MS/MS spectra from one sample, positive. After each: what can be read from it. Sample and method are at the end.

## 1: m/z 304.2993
> 91.0543 Th, 48 C7H7+
> 92.0577 Th, 3
> 212.2374 Th, 28 C14H30N+ (C7H8 lost)
> 213.2410 Th, 6
> 304.2993 Th, 100 C21H38N+ (precursor)
Annotation?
Benzododecinium, CCCCCCCCCCCC[N+](C)(C)Cc1ccccc1 or a close isomer (C21H38N, [M]+). Confidence 0.96. RT = 10.1 min.
Candidates for C21H38N [M]+, with the chance of each: 96% Benzododecinium, CCCCCCCCCCCC[N+](C)(C)Cc1ccccc1 | 4% other

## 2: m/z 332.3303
> 91.0543 Th, 50 C7H7+
> 92.0576 Th, 4
> 240.2686 Th, 27 C16H34N+ (C7H8 lost)
> 241.2720 Th, 6
> 332.3310 Th, 100 C23H42N+ (precursor)
What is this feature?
Benzyl-dimethyl-tetradecylammonium, CCCCCCCCCCCCCC[N+](C)(C)Cc1ccccc1 or a close isomer (C23H42N, [M]+). Confidence 0.95. RT = 10.3 min.
Candidates for C23H42N [M]+, with the chance of each: 95% Benzyl-dimethyl-tetradecylammonium, CCCCCCCCCCCCCC[N+](C)(C)Cc1ccccc1 | 5% other

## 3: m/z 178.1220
> 91.0543 Th, 16 C7H7+ (C4H9NO lost)
> 119.0492 Th, 47 C8H7O+ (C3H9N lost)
> 120.0525 Th, 6
> 150.0268 Th, 2
> 178.1226 Th, 100 C11H16NO+ (precursor)
What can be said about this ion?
Ion formula C11H16NO+; adduct and structure open. Confidence 1.00. RT = 10.1 min

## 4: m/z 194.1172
> 95.0493 Th, 4 C6H7O+ (C5H9NO lost)
> 107.0493 Th, 5 C7H7O+ (C4H9NO lost)
> 135.0441 Th, 56 C8H7O2+ (C3H9N lost)
> 136.0475 Th, 6
> 139.1117 Th, 3 C9H15O+ (C2HNO lost)
> 167.0704 Th, 6
> 194.1175 Th, 100 C11H16NO2+ (precursor)
What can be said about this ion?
Ion formula C11H16NO2+; adduct and structure open. Confidence 0.99. RT = 10.2 min

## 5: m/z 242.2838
> 85.1013 Th, 16 C6H13+ (C10H23N lost)
> 86.1046 Th, 1
> 99.1170 Th, 1 C7H15+ (C9H21N lost)
> 200.2012 Th, 1
> 201.2043 Th, 8
> 202.2072 Th, 1
> 242.2843 Th, 100 C16H36N+ (precursor)
What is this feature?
Ion formula C16H36N+; adduct and structure open. Confidence 0.96. RT = 10.1 min

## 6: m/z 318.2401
> 95.0855 Th, 2 C7H11+
> 98.0255 Th, 1
> 105.0699 Th, 1 C8H9+
> 109.1014 Th, 1 C8H13+
> 133.1008 Th, 1 C10H13+ (C8H20NNaO2 lost)
> 182.8954 Th, 1
> 273.2205 Th, 1 C17H30NaO+ (CH3NO lost)
> 277.9181 Th, 1
> 282.3106 Th, 1
> 301.2147 Th, 2 C18H30NaO2+ (NH3 lost)
> 318.2404 Th, 100 C18H33NNaO2+ (precursor)
What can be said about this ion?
Ion formula C18H33NNaO2+; adduct and structure open. This ion alone may not settle the call. Confidence 0.96. RT = 10.2 min

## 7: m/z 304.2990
> 91.0543 Th, 52 C7H7+
> 92.0576 Th, 4
> 212.2373 Th, 30 C14H30N+ (C7H8 lost)
> 213.2409 Th, 6
> 304.2992 Th, 100 C21H38N+ (precursor)
Which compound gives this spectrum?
Benzododecinium, CCCCCCCCCCCC[N+](C)(C)Cc1ccccc1 or a close isomer (C21H38N, [M]+). Class: Benzene and substituted derivatives. Confidence 0.94. RT = 10.0 min.
Candidates for C21H38N [M]+, with the chance of each: 48% Benzododecinium, CCCCCCCCCCCC[N+](C)(C)Cc1ccccc1 | 52% other

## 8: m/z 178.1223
> 91.0542 Th, 14 C7H7+ (C4H9NO lost)
> 119.0492 Th, 48 C8H7O+ (C3H9N lost)
> 120.0525 Th, 5
> 150.0267 Th, 2
> 178.1226 Th, 100 C11H16NO+ (precursor)
What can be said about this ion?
Ion formula C11H16NO+; adduct and structure open. Confidence 1.00. RT = 10.2 min

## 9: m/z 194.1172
> 95.0492 Th, 7 C6H7O+ (C5H9NO lost)
> 107.0491 Th, 4 C7H7O+ (C4H9NO lost)
> 135.0441 Th, 55 C8H7O2+ (C3H9N lost)
> 136.0475 Th, 7
> 149.0597 Th, 3 C9H9O2+ (C2H7N lost)
> 167.0704 Th, 11
> 194.1175 Th, 100 C11H16NO2+ (precursor)
Which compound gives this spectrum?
Ion formula C11H16NO2+; adduct and structure open. Confidence 0.99. RT = 10.1 min

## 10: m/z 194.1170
> 95.0492 Th, 11 C6H7O+ (C5H9NO lost)
> 107.0491 Th, 5 C7H7O+ (C4H9NO lost)
> 135.0440 Th, 54 C8H7O2+ (C3H9N lost)
> 136.0475 Th, 5
> 149.0596 Th, 3 C9H9O2+ (C2H7N lost)
> 167.0703 Th, 12
> 194.1174 Th, 100 C11H16NO2+ (precursor)
Best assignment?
Ion formula C11H16NO2+; adduct and structure open. Confidence 0.92. RT = 10.0 min

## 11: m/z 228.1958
> 81.0701 Th, 44 C6H9+ (C7H17NO2 lost)
> 83.0857 Th, 39 C6H11+ (C7H15NO2 lost)
> 93.0700 Th, 13 C7H9+ (C6H17NO2 lost)
> 95.0856 Th, 100 C7H11+ (C6H15NO2 lost)
> 96.0889 Th, 8
> 97.0648 Th, 7 C6H9O+ (C7H17NO lost)
> 97.1012 Th, 30 C7H13+ (C6H13NO2 lost)
> 107.0857 Th, 8 C8H11+ (C5H15NO2 lost)
> 109.1012 Th, 66 C8H13+ (C5H13NO2 lost)
> 111.0805 Th, 10 C7H11O+ (C6H15NO lost)
> 119.0856 Th, 16 C9H11+ (C4H15NO2 lost)
> 123.1168 Th, 9 C9H15+ (C4H11NO2 lost)
> 130.1592 Th, 9 C8H20N+ (C5H6O2 lost)
> 133.1012 Th, 22 C10H13+ (C3H13NO2 lost)
> 137.0959 Th, 8
> 147.1168 Th, 11 C11H15+ (C2H11NO2 lost)
> 151.1482 Th, 11 C11H19+ (C2H7NO2 lost)
> 175.1481 Th, 67 C13H19+ (2 H2O + NH3 lost)
> 176.1516 Th, 12
> 193.1586 Th, 28 C13H21O+ (H2O + NH3 lost)
> 211.1693 Th, 9 C13H23O2+ (NH3 lost)
> 228.1966 Th, 13 C13H26NO2+ (precursor)
Which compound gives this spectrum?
Ion formula C13H26NO2+; adduct and structure open. Confidence 1.00. RT = 9.9 min

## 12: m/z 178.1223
> 91.0543 Th, 15 C7H7+ (C4H9NO lost)
> 119.0492 Th, 47 C8H7O+ (C3H9N lost)
> 120.0526 Th, 5
> 150.0269 Th, 2
> 178.1226 Th, 100 C11H16NO+ (precursor)
Which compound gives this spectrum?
Ion formula C11H16NO+; adduct and structure open. Confidence 1.00. RT = 10.0 min

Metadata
Source given for the study: environmental samples
Instrument: Q Exactive
Preparation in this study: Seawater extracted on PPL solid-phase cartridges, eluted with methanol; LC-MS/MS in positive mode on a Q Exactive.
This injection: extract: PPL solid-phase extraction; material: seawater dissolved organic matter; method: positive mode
Title: Marine DOM Hawaii K-Bay Survey
Repository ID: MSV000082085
